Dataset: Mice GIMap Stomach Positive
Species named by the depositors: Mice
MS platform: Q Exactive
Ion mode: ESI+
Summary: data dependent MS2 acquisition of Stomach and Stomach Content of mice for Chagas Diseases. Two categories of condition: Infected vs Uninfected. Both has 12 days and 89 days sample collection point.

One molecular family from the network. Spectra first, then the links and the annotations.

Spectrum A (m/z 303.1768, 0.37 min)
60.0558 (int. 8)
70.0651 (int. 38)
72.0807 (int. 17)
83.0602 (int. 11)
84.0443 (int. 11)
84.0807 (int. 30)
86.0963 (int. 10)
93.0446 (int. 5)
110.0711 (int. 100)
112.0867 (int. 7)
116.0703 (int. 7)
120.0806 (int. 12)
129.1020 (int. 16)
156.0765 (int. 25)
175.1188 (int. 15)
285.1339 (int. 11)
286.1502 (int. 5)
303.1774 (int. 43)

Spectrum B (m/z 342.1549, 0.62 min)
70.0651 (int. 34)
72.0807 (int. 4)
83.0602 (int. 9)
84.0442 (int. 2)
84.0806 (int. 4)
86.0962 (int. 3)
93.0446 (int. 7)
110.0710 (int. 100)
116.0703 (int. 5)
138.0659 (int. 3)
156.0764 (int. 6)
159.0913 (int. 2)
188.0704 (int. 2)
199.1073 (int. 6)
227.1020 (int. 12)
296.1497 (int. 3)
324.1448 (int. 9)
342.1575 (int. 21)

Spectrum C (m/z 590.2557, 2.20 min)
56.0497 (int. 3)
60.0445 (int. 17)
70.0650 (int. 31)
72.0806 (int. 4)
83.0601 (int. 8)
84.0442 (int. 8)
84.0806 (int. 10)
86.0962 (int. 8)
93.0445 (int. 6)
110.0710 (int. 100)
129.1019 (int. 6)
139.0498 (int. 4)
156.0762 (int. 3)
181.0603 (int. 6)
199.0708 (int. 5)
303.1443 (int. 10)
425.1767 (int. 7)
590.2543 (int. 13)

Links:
C vs B: delta m/z 248.1008, +C9H16N2O6
C vs A: delta m/z 287.0789, +C15H13NO5

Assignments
B: Formula C17H19N5O3, ion [M+H]+. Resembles His Trp from METLIN (c1ccc2c(CC(NC(=O)C(N)Cc3c[nH]cn3)C(=O)O)c[nH]c2c1) but not peak for peak; possibly an isomer. (Carboxylic acids and derivatives)
C: Ion C26H36N7O9+, likely [M+H]+ of C26H35N7O9; structure open. Likely class: Polypeptides.
A: Best ion formula, uncertain: C11H23N6O4+.
